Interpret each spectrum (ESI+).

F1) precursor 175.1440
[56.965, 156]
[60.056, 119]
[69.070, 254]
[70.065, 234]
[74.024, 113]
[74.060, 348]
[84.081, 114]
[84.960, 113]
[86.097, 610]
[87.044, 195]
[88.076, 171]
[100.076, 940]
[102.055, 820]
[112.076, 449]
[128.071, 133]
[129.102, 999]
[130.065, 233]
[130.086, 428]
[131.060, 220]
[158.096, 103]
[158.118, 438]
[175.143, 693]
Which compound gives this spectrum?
The ion is C8H19N2O2+. Retention time: 0.6 min.
Peak assignments: 175.143 C8H19N2O2+ precursor; 158.118 C8H16NO2+ (NH3 lost); 130.086 C6H12NO2+ (C2H7N lost); 129.102 C6H13N2O+ (C2H6O lost); 112.076 C6H10NO+ (C2H9NO lost); 102.055 C4H8NO2+ (C4H11N lost); 100.076 C5H10NO+ (C3H9NO lost); 88.076 C4H10NO+ (C4H9NO lost); 87.044 C4H7O2+ (C4H12N2 lost); 86.097 C5H12N+ (C3H7NO2 lost); 84.081 C5H10N+ (C3H9NO2 lost); 74.060 C3H8NO+ (C5H11NO lost); 74.024 C2H4NO2+ (C6H15N lost); 70.065 C4H8N+ (C4H11NO2 lost); 69.070 C5H9+ (C3H10N2O2 lost)

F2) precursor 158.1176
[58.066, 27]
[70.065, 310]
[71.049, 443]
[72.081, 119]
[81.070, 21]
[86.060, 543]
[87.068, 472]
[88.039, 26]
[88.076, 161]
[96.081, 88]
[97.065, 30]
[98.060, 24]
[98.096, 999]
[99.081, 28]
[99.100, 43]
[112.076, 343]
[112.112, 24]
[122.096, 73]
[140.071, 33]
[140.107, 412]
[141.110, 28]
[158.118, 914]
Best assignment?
The ion is C8H16NO2+. Retention time: 0.6 min.
Peak assignments: 158.118 C8H16NO2+ precursor; 140.107 C8H14NO+ (H2O lost); 122.096 C8H12N+ (2 H2O lost); 112.076 C6H10NO+ (C2H6O lost); 98.096 C6H12N+ (C2H4O2 lost); 96.081 C6H10N+ (C2H6O2 lost); 88.076 C4H10NO+ (C4H6O lost); 86.060 C4H8NO+ (C4H8O lost); 72.081 C4H10N+ (C4H6O2 lost); 71.049 C4H7O+ (C4H9NO lost); 70.065 C4H8N+ (C4H8O2 lost)

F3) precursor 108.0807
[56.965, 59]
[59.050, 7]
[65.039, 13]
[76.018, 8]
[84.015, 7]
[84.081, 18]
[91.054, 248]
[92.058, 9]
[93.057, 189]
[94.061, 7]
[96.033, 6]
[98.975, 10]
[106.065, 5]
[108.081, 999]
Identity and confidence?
C7H10N+; most likely C7H9N as [M+H]+. No structure assigned. Retention time: 0.6 min.
Peak assignments: 108.081 C7H10N+ precursor; 93.057 C6H7N+•; 91.054 C7H7+ (NH3 lost); 65.039 C5H5+ (C2H5N lost)
Chance of each structure for C7H9N [M+H]+: 4-Methylaniline, Cc1ccc(N)cc1: 19%; o-Toluidine, Cc1ccccc1N: 15%; not listed: 66%

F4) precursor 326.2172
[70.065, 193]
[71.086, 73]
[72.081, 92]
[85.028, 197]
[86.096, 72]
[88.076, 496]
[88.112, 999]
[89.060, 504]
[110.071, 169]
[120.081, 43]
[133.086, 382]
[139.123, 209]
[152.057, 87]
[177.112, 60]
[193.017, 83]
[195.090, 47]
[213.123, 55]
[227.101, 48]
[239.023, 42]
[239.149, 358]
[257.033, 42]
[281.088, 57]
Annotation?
The ion is C14H32NO7+. Another ion of the same compound would help confirm this. Retention time: 0.7 min.
Peak assignments: 239.149 C10H23O6+ (C4H9NO lost); 177.112 C8H17O4+ (C6H15NO3 lost); 133.086 C6H13O3+ (C8H19NO4 lost); 120.081 C8H10N+; 89.060 C4H9O2+; 88.112 C5H14N+; 88.076 C4H10NO+; 86.096 C5H12N+; 85.028 C4H5O2+; 72.081 C4H10N+; 71.086 C5H11+; 70.065 C4H8N+

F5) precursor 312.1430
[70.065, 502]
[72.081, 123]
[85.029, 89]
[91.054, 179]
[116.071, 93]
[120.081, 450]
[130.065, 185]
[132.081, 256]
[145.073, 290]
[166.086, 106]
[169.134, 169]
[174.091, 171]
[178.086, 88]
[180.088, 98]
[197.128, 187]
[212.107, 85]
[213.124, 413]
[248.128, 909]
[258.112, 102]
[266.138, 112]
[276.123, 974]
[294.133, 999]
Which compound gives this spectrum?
C15H22NO6+; most likely C15H21NO6 as [M+H]+. No structure assigned. Retention time: 0.6 min.
Peak assignments: 294.133 C15H20NO5+ (H2O lost); 276.123 C15H18NO4+ (2 H2O lost); 266.138 C14H20NO4+ (CH2O2 lost); 258.112 C15H16NO3+ (3 H2O lost); 248.128 C14H18NO3+ (CH2O2 + H2O lost); 212.107 C14H14NO+ (CH8O5 lost); 178.086 C10H12NO2+ (C5H10O4 lost); 174.091 C11H12NO+ (C4H10O5 lost); 166.086 C9H12NO2+ (C6H10O4 lost); 132.081 C9H10N+ (C6H12O6 lost); 130.065 C9H8N+ (C6H14O6 lost); 120.081 C8H10N+ (C7H12O6 lost); 116.071 C5H10NO2+ (C10H12O4 lost); 91.054 C7H7+; 85.029 C4H5O2+; 72.081 C4H10N+; 70.065 C4H8N+
Chance of each structure for C15H21NO6 [M+H]+: CC1OC(O)(CNC(Cc2ccccc2)C(=O)O)C(O)C1O (in silico): 13%; not listed: 87%

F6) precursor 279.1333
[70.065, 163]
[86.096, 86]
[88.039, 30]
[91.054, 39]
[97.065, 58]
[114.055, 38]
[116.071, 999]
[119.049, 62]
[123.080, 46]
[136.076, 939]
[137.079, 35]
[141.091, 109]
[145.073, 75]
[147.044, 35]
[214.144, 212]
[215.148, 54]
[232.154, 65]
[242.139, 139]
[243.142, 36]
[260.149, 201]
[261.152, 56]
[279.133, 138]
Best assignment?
Tentative: tyrosyl-proline (C14H18N2O4, [M+H]+), NC(Cc1ccc(O)cc1)C(=O)N1CCCC1C(=O)O, or a close isomer. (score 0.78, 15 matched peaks). Retention time: 0.7 min.
Peak assignments: 279.133 C14H19N2O4+ precursor; 147.044 C9H7O2+ (C5H12N2O2 lost); 136.076 C8H10NO+ (C6H9NO3 lost); 119.049 C8H7O+ (C6H12N2O3 lost); 116.071 C5H10NO2+ (C9H9NO2 lost); 114.055 C5H8NO2+ (C9H11NO2 lost); 91.054 C7H7+ (C7H12N2O4 lost); 86.096 C5H12N+ (C9H7NO4 lost); 70.065 C4H8N+

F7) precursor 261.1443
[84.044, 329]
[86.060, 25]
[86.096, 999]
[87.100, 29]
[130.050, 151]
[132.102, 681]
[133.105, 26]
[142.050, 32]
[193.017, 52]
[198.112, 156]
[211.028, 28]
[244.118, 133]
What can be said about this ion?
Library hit: gamma-Glutamylleucine; C11H20N2O5; [M+H]+; CC(C)CC(NC(=O)CCC(N)C(=O)O)C(=O)O. Regioisomers cannot be ruled out by MS2. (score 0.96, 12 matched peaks). Retention time: 1.0 min.
Peak assignments: 244.118 C11H18NO5+ (NH3 lost); 198.112 C10H16NO3+ (CH5NO2 lost); 142.050 C6H8NO3+ (C5H13NO2 lost); 132.102 C6H14NO2+ (C5H7NO3 lost); 130.050 C5H8NO3+ (C6H13NO2 lost); 86.096 C5H12N+ (C6H9NO5 lost); 86.060 C4H8NO+ (C7H13NO4 lost); 84.044 C4H6NO+ (C7H15NO4 lost)

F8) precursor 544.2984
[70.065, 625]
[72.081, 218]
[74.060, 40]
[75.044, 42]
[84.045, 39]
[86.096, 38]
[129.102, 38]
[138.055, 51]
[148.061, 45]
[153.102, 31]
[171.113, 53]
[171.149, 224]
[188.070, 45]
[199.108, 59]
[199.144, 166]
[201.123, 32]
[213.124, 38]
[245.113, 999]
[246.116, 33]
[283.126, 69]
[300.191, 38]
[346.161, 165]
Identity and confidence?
C24H42N5O9+; most likely C24H41N5O9 as [M+H]+. No structure assigned. Retention time: 0.9 min.
Peak assignments: 346.161 C14H24N3O7+ (C10H18N2O2 lost); 245.113 C10H17N2O5+; 199.144 C10H19N2O2+; 199.108 C9H15N2O3+; 188.070 C11H10NO2+; 171.149 C9H19N2O+; 171.113 C8H15N2O2+; 148.061 C5H10NO4+; 138.055 C7H8NO2+; 75.044 C3H7O2+; 74.060 C3H8NO+; 72.081 C4H10N+; 70.065 C4H8N+
Chance of each structure for C24H41N5O9 [M+H]+: CC(C)C(N)C(=O)NC(C(=O)NC(C(=O)N1CCCC1C(=O)NC(CCC(=O)O)C(=O)O)C(C)O)C(C)C (in silico): 16%; not listed: 84%

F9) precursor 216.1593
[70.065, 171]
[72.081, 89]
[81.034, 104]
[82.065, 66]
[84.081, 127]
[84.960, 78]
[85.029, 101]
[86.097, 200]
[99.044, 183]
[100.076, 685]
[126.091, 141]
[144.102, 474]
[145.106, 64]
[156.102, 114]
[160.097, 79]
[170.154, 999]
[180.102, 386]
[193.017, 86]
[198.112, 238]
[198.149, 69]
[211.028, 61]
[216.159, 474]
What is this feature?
C11H22NO3+; most likely C11H21NO3 as [M+H]+. No structure assigned. Likely class: Carboxylic acids and derivatives. Retention time: 1.0 min.
Peak assignments: 216.159 C11H22NO3+ precursor; 198.149 C11H20NO2+ (H2O lost); 170.154 C10H20NO+ (CH2O2 lost); 160.097 C7H14NO3+ (C4H8 lost); 156.102 C8H14NO2+ (C3H8O lost); 144.102 C7H14NO2+ (C4H8O lost); 126.091 C7H12NO+ (C4H10O2 lost); 100.076 C5H10NO+ (C6H12O2 lost); 99.044 C5H7O2+ (C6H15NO lost); 86.097 C5H12N+ (C6H10O3 lost); 85.029 C4H5O2+ (C7H17NO lost); 84.081 C5H10N+ (C6H12O3 lost); 82.065 C5H8N+ (C6H14O3 lost); 81.034 C5H5O+ (C6H17NO2 lost); 72.081 C4H10N+ (C7H12O3 lost); 70.065 C4H8N+ (C7H14O3 lost)
Chance of each structure for C11H21NO3 [M+H]+: CC(=O)CC(C)NC(CC(C)C)C(=O)O: 7%; CCC(C)C(NC(C)CC(C)=O)C(=O)O: 4%; not listed: 89%

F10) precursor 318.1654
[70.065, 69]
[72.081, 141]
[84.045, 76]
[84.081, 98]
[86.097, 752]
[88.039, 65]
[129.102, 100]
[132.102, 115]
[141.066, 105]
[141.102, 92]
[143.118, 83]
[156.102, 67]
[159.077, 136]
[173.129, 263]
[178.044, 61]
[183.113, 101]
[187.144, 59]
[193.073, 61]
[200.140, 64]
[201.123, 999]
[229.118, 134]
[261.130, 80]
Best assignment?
C13H24N3O6+; most likely C13H23N3O6 as [M+H]+. No structure assigned. Retention time: 0.6 min.
Peak assignments: 229.118 C10H17N2O4+ (C3H7NO2 lost); 201.123 C9H17N2O3+ (C4H7NO3 lost); 200.140 C9H18N3O2+ (C4H6O4 lost); 187.144 C9H19N2O2+ (C4H5NO4 lost); 183.113 C9H15N2O2+ (C4H9NO4 lost); 173.129 C8H17N2O2+ (C5H7NO4 lost); 159.077 C6H11N2O3+ (C7H13NO3 lost); 156.102 C8H14NO2+ (C5H10N2O4 lost); 143.118 C7H15N2O+ (C6H9NO5 lost); 141.102 C7H13N2O+ (C6H11NO5 lost); 141.066 C6H9N2O2+ (C7H15NO4 lost); 132.102 C6H14NO2+ (C7H10N2O4 lost); 129.102 C6H13N2O+ (C7H11NO5 lost); 88.039 C3H6NO2+; 86.097 C5H12N+; 84.081 C5H10N+; 84.045 C4H6NO+; 72.081 C4H10N+; 70.065 C4H8N+
Chance of each structure for C13H23N3O6 [M+H]+: Asp-Leu-Ala, CC(C)CC(NC(=O)C(N)CC(=O)O)C(=O)NC(C)C(=O)O: 12%; Asp-Ile-Ala, CCC(C)C(NC(=O)C(N)CC(=O)O)C(=O)NC(C)C(=O)O: 7%; not listed: 81%

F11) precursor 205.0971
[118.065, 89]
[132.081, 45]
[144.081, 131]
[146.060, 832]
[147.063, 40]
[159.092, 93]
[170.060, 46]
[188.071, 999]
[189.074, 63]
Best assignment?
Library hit: Tryptophan; C11H12N2O2; [M+H]+; c1ccc2c(CC(N)C(=O)O)c[nH]c2c1. The spectrum does not separate it from O=C(O)CNCc1c[nH]c2ccccc12. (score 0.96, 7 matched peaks). Retention time: 0.7 min.
Peak assignments: 188.071 C11H10NO2+ (NH3 lost); 170.060 C11H8NO+ (H2O + NH3 lost); 159.092 C10H11N2+ (CH2O2 lost); 146.060 C9H8NO+ (C2H5NO lost); 144.081 C10H10N+ (CH3NO2 lost); 132.081 C9H10N+ (C2H3NO2 lost); 118.065 C8H8N+ (C3H5NO2 lost)

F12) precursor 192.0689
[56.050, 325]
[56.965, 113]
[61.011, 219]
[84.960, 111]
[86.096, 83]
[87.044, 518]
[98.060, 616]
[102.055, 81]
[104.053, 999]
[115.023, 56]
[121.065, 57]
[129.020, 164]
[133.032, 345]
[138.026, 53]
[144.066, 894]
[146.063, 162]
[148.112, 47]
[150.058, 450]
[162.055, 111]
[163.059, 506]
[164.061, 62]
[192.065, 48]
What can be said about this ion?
C7H13NO3S, [M+H]+: N-acetyl-dl-methionine or an isomer (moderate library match). CSCCC(N=C(C)O)C(=O)O The isomer CCCC(=O)NC(CS)C(=O)O fits about as well. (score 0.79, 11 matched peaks). Retention time: 1.0 min.
Peak assignments: 150.058 C5H12NO2S+ (C2H2O lost); 146.063 C6H12NOS+ (CH2O2 lost); 144.066 C6H10NO3+ (CH4S lost); 133.032 C5H9O2S+ (C2H5NO lost); 104.053 C4H10NS+ (C3H4O3 lost); 102.055 C4H8NO2+ (C3H6OS lost); 98.060 C5H8NO+ (C2H6O2S lost); 61.011 C2H5S+ (C5H9NO3 lost); 56.050 C3H6N+ (C4H8O3S lost)

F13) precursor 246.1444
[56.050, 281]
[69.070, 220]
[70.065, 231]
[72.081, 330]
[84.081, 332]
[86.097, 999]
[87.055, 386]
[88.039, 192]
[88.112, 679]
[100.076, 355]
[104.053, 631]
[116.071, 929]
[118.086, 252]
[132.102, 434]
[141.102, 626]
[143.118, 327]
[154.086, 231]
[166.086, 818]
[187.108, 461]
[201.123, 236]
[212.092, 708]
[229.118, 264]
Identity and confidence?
The ion is C10H20N3O4+. Likely class: Carboxylic acids and derivatives. Retention time: 0.5 min.
Peak assignments: 229.118 C10H17N2O4+ (NH3 lost); 201.123 C9H17N2O3+ (CH3NO lost); 187.108 C8H15N2O3+ (C2H5NO lost); 166.086 C9H12NO2+ (CH8N2O2 lost); 154.086 C8H12NO2+ (C2H8N2O2 lost); 143.118 C7H15N2O+ (C3H5NO3 lost); 141.102 C7H13N2O+ (C3H7NO3 lost); 132.102 C6H14NO2+ (C4H6N2O2 lost); 118.086 C5H12NO2+ (C5H8N2O2 lost); 116.071 C5H10NO2+ (C5H10N2O2 lost); 100.076 C5H10NO+ (C5H10N2O3 lost); 88.112 C5H14N+ (C5H6N2O4 lost); 88.039 C3H6NO2+ (C7H14N2O2 lost); 87.055 C3H7N2O+ (C7H13NO3 lost); 86.097 C5H12N+ (C5H8N2O4 lost); 84.081 C5H10N+ (C5H10N2O4 lost); 72.081 C4H10N+ (C6H10N2O4 lost); 70.065 C4H8N+ (C6H12N2O4 lost); 69.070 C5H9+ (C5H11N3O4 lost); 56.050 C3H6N+ (C7H14N2O4 lost)

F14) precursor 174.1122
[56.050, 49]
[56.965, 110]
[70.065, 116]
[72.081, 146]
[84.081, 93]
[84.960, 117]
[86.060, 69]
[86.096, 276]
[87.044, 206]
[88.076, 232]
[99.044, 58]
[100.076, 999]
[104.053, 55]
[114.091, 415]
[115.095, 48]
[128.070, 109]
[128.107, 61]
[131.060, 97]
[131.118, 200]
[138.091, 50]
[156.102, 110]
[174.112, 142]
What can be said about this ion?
C8H16NO3+; most likely C8H15NO3 as [M+H]+. No structure assigned. Retention time: 0.8 min.
Peak assignments: 174.112 C8H16NO3+ precursor; 156.102 C8H14NO2+ (H2O lost); 138.091 C8H12NO+ (2 H2O lost); 128.107 C7H14NO+ (CH2O2 lost); 128.070 C6H10NO2+ (C2H6O lost); 114.091 C6H12NO+ (C2H4O2 lost); 100.076 C5H10NO+ (C3H6O2 lost); 99.044 C5H7O2+ (C3H9NO lost); 88.076 C4H10NO+ (C4H6O2 lost); 87.044 C4H7O2+ (C4H9NO lost); 86.096 C5H12N+ (C3H4O3 lost); 86.060 C4H8NO+ (C4H8O2 lost); 84.081 C5H10N+ (C3H6O3 lost); 72.081 C4H10N+ (C4H6O3 lost); 70.065 C4H8N+ (C4H8O3 lost); 56.050 C3H6N+ (C5H10O3 lost)

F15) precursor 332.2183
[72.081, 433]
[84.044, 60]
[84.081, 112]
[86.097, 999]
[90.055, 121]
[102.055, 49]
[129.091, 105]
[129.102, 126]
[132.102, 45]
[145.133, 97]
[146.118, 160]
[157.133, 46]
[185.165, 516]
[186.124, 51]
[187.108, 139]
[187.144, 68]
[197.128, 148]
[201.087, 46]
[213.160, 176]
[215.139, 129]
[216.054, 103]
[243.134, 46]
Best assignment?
C15H30N3O5+; most likely C15H29N3O5 as [M+H]+. No structure assigned. Retention time: 0.6 min.
Peak assignments: 243.134 C11H19N2O4+ (C4H11NO lost); 215.139 C10H19N2O3+ (C5H11NO2 lost); 213.160 C11H21N2O2+ (C4H9NO3 lost); 201.087 C8H13N2O4+ (C7H17NO lost); 197.128 C10H17N2O2+ (C5H13NO3 lost); 187.144 C9H19N2O2+ (C6H11NO3 lost); 187.108 C8H15N2O3+ (C7H15NO2 lost); 186.124 C8H16N3O2+ (C7H14O3 lost); 185.165 C10H21N2O+ (C5H9NO4 lost); 157.133 C8H17N2O+ (C7H13NO4 lost); 146.118 C7H16NO2+ (C8H14N2O3 lost); 145.133 C7H17N2O+ (C8H13NO4 lost); 132.102 C6H14NO2+; 129.102 C6H13N2O+; 129.091 C7H13O2+; 102.055 C4H8NO2+; 90.055 C3H8NO2+; 86.097 C5H12N+; 84.081 C5H10N+; 84.044 C4H6NO+; 72.081 C4H10N+
Chance of each structure for C15H29N3O5 [M+H]+: Leu-Val-Thr, CC(C)CC(N)C(=O)NC(C(=O)NC(C(=O)O)C(C)O)C(C)C: 8%; Ile-Val-Thr, CCC(C)C(N)C(=O)NC(C(=O)NC(C(=O)O)C(C)O)C(C)C: 3%; not listed: 89%

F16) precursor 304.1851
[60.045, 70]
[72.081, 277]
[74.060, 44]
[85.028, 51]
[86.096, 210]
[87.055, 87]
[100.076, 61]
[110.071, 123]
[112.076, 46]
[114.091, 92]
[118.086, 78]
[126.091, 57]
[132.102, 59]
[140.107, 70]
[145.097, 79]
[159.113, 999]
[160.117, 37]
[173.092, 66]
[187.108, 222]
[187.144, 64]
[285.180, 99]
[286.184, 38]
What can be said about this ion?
C13H26N3O5+; most likely C13H25N3O5 as [M+H]+. No structure assigned. Retention time: 0.8 min.
Peak assignments: 187.144 C9H19N2O2+ (C4H7NO3 lost); 187.108 C8H15N2O3+ (C5H11NO2 lost); 173.092 C7H13N2O3+ (C6H13NO2 lost); 159.113 C7H15N2O2+ (C6H11NO3 lost); 145.097 C6H13N2O2+ (C7H13NO3 lost); 140.107 C8H14NO+ (C5H12N2O4 lost); 132.102 C6H14NO2+ (C7H12N2O3 lost); 126.091 C7H12NO+ (C6H14N2O4 lost); 118.086 C5H12NO2+ (C8H14N2O3 lost); 114.091 C6H12NO+ (C7H14N2O4 lost); 112.076 C6H10NO+ (C7H16N2O4 lost); 110.071 C5H8N3+ (C8H18O5 lost); 100.076 C5H10NO+; 87.055 C3H7N2O+; 86.096 C5H12N+; 85.028 C4H5O2+; 74.060 C3H8NO+; 72.081 C4H10N+; 60.045 C2H6NO+
Chance of each structure for C13H25N3O5 [M+H]+: Thr-Ala-Ile, CCC(C)C(NC(=O)C(C)NC(=O)C(N)C(C)O)C(=O)O: 28%; Ser-Val-Val, CC(C)C(NC(=O)C(NC(=O)C(N)CO)C(C)C)C(=O)O: 5%; Thr-Ala-Leu, CC(C)CC(NC(=O)C(C)NC(=O)C(N)C(C)O)C(=O)O: 3%; not listed: 64%

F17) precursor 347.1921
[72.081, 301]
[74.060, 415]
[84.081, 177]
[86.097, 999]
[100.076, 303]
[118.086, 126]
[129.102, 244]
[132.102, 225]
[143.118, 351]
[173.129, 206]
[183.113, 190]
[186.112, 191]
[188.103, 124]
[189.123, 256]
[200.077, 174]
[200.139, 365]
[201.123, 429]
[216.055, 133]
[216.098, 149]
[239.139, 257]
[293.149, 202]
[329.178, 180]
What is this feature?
C14H27N4O6+; most likely C14H26N4O6 as [M+H]+. No structure assigned. Retention time: 0.5 min.
Peak assignments: 239.139 C12H19N2O3+ (C2H8N2O3 lost); 216.098 C8H14N3O4+ (C6H13NO2 lost); 201.123 C9H17N2O3+ (C5H10N2O3 lost); 200.139 C9H18N3O2+ (C5H9NO4 lost); 189.123 C8H17N2O3+ (C6H10N2O3 lost); 188.103 C7H14N3O3+ (C7H13NO3 lost); 186.112 C9H16NO3+ (C5H11N3O3 lost); 183.113 C9H15N2O2+ (C5H12N2O4 lost); 173.129 C8H17N2O2+ (C6H10N2O4 lost); 143.118 C7H15N2O+; 132.102 C6H14NO2+; 129.102 C6H13N2O+; 118.086 C5H12NO2+; 100.076 C5H10NO+; 86.097 C5H12N+; 84.081 C5H10N+; 74.060 C3H8NO+; 72.081 C4H10N+

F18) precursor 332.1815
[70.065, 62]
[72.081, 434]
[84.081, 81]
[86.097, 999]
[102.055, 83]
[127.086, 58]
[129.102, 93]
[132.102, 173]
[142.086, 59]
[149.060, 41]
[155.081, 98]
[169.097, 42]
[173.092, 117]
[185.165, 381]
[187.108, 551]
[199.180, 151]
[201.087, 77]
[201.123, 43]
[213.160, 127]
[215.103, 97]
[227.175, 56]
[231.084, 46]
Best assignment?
C14H26N3O6+; most likely C14H25N3O6 as [M+H]+. No structure assigned. Retention time: 1.0 min.
Peak assignments: 227.175 C12H23N2O2+ (C2H3NO4 lost); 215.103 C9H15N2O4+ (C5H11NO2 lost); 213.160 C11H21N2O2+ (C3H5NO4 lost); 201.123 C9H17N2O3+ (C5H9NO3 lost); 201.087 C8H13N2O4+ (C6H13NO2 lost); 199.180 C11H23N2O+ (C3H3NO5 lost); 187.108 C8H15N2O3+ (C6H11NO3 lost); 185.165 C10H21N2O+ (C4H5NO5 lost); 173.092 C7H13N2O3+ (C7H13NO3 lost); 169.097 C8H13N2O2+ (C6H13NO4 lost); 155.081 C7H11N2O2+ (C7H15NO4 lost); 149.060 C9H9O2+ (C5H17N3O4 lost); 142.086 C7H12NO2+ (C7H14N2O4 lost); 132.102 C6H14NO2+; 129.102 C6H13N2O+; 127.086 C6H11N2O+; 102.055 C4H8NO2+; 86.097 C5H12N+; 84.081 C5H10N+; 72.081 C4H10N+; 70.065 C4H8N+

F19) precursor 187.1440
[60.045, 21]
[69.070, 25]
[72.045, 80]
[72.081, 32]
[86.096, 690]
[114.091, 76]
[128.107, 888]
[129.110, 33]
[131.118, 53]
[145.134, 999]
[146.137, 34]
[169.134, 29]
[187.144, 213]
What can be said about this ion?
Putatively N-(5-acetamidopentyl)acetamide (C9H18N2O2, [M+H]+): CC(=O)NCCCCCNC(C)=O Regioisomers cannot be ruled out by MS2. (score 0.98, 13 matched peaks). Retention time: 0.6 min.
Peak assignments: 187.144 C9H19N2O2+ precursor; 169.134 C9H17N2O+ (H2O lost); 145.134 C7H17N2O+ (C2H2O lost); 131.118 C6H15N2O+ (C3H4O lost); 128.107 C7H14NO+ from *CCCCCNC(C)=O; 114.091 C6H12NO+ from *CCCCNC(C)=O; 86.096 C5H12N+ (C4H7NO2 lost); 72.081 C4H10N+ (C5H9NO2 lost); 72.045 C3H6NO+ (C6H13NO lost); 69.070 C5H9+ (C4H10N2O2 lost); 60.045 C2H6NO+ (C7H13NO lost)

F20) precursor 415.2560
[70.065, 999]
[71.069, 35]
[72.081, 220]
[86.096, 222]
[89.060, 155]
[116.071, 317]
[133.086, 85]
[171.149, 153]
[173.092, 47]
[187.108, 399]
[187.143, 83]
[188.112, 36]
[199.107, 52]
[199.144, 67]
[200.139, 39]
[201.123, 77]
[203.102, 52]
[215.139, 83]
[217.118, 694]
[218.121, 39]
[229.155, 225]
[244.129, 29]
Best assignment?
C19H35N4O6+; most likely C19H34N4O6 as [M+H]+. No structure assigned. Retention time: 0.8 min.
Peak assignments: 229.155 C11H21N2O3+ (C8H14N2O3 lost); 217.118 C9H17N2O4+ (C10H18N2O2 lost); 215.139 C10H19N2O3+; 203.102 C8H15N2O4+; 201.123 C9H17N2O3+; 199.144 C10H19N2O2+; 199.107 C9H15N2O3+; 187.143 C9H19N2O2+; 187.108 C8H15N2O3+; 173.092 C7H13N2O3+; 171.149 C9H19N2O+; 133.086 C6H13O3+; 116.071 C5H10NO2+; 89.060 C4H9O2+; 86.096 C5H12N+; 72.081 C4H10N+; 70.065 C4H8N+

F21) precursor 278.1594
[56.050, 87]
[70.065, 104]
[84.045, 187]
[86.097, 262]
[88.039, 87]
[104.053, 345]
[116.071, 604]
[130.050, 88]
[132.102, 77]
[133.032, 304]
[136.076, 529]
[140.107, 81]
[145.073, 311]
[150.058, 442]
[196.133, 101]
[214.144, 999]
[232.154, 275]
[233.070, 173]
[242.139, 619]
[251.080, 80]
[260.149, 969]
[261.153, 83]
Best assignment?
C12H24NO6+; most likely C12H23NO6 as [M+H]+. No structure assigned. Retention time: 0.6 min.
Peak assignments: 260.149 C12H22NO5+ (H2O lost); 242.139 C12H20NO4+ (2 H2O lost); 232.154 C11H22NO4+ (CH2O2 lost); 214.144 C11H20NO3+ (CH2O2 + H2O lost); 196.133 C11H18NO2+ (CH6O4 lost); 140.107 C8H14NO+ (C4H10O5 lost); 136.076 C8H10NO+ (C4H14O5 lost); 132.102 C6H14NO2+ (C6H10O4 lost); 130.050 C5H8NO3+ (C7H16O3 lost); 116.071 C5H10NO2+ (C7H14O4 lost); 88.039 C3H6NO2+ (C9H18O4 lost); 86.097 C5H12N+ (C7H12O6 lost); 84.045 C4H6NO+ (C8H18O5 lost); 70.065 C4H8N+; 56.050 C3H6N+

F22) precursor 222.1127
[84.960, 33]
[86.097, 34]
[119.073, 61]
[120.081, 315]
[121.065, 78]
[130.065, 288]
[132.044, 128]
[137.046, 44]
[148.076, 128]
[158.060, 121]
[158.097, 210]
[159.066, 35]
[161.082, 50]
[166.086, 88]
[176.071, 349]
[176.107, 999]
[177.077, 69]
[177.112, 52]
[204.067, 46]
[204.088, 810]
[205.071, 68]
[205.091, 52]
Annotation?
C12H16NO3+; most likely C12H15NO3 as [M+H]+. No structure assigned. Retention time: 0.6 min.
Peak assignments: 176.107 C11H14NO+ (CH2O2 lost); 176.071 C10H10NO2+ (C2H6O lost); 166.086 C9H12NO2+ (C3H4O lost); 158.097 C11H12N+ (CH2O2 + H2O lost); 158.060 C10H8NO+ (C2H8O2 lost); 148.076 C9H10NO+ (C3H6O2 lost); 132.044 C8H6NO+ (C4H10O2 lost); 130.065 C9H8N+ (C3H8O3 lost); 121.065 C8H9O+ (C4H7NO2 lost); 120.081 C8H10N+ (C4H6O3 lost)

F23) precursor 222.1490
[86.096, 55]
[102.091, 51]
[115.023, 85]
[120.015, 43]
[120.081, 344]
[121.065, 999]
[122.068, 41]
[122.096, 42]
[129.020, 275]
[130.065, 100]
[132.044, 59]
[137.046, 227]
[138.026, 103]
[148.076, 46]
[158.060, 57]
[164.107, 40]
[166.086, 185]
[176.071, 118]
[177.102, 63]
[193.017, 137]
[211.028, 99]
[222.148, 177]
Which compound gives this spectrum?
The ion is C13H20NO2+. Retention time: 0.9 min.
Peak assignments: 222.148 C13H20NO2+ precursor; 166.086 C9H12NO2+ (C4H8 lost); 164.107 C10H14NO+ (C3H6O lost); 148.076 C9H10NO+ (C4H10O lost); 122.096 C8H12N+ (C5H8O2 lost); 121.065 C8H9O+ (C5H11NO lost); 120.081 C8H10N+ (C5H10O2 lost); 102.091 C5H12NO+ (C8H8O lost); 86.096 C5H12N+ (C8H8O2 lost)

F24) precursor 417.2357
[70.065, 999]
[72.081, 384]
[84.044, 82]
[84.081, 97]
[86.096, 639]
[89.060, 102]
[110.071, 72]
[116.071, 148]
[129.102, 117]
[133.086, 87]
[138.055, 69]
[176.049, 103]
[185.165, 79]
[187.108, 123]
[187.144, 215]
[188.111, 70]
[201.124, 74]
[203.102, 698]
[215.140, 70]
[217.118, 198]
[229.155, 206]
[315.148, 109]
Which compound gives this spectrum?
C18H33N4O7+; most likely C18H32N4O7 as [M+H]+. No structure assigned. Retention time: 1.0 min.
Peak assignments: 229.155 C11H21N2O3+ (C7H12N2O4 lost); 217.118 C9H17N2O4+; 215.140 C10H19N2O3+; 203.102 C8H15N2O4+; 201.124 C9H17N2O3+; 187.144 C9H19N2O2+; 187.108 C8H15N2O3+; 185.165 C10H21N2O+; 138.055 C7H8NO2+; 133.086 C6H13O3+; 129.102 C6H13N2O+; 116.071 C5H10NO2+; 110.071 C5H8N3+; 89.060 C4H9O2+; 86.096 C5H12N+; 84.081 C5H10N+; 84.044 C4H6NO+; 72.081 C4H10N+; 70.065 C4H8N+

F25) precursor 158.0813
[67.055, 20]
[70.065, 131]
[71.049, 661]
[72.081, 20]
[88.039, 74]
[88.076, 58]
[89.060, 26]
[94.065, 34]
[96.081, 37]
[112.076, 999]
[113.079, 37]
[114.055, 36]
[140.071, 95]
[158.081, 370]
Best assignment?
C7H12NO3+; most likely C7H11NO3 as [M+H]+. No structure assigned. Retention time: 0.6 min.
Peak assignments: 158.081 C7H12NO3+ precursor; 140.071 C7H10NO2+ (H2O lost); 112.076 C6H10NO+ (CH2O2 lost); 88.076 C4H10NO+ (C3H2O2 lost); 88.039 C3H6NO2+ (C4H6O lost); 71.049 C4H7O+ (C3H5NO2 lost); 70.065 C4H8N+ (C3H4O3 lost)

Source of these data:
Organism: Homo sapiens
MS platform: Q Exactive
Study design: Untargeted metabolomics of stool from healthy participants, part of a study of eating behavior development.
Clinical group: healthy
Extract: ethanol-water (9:1)
Method: C18 RP-UHPLC, Q Exactive, positive mode
Material: stool
Title: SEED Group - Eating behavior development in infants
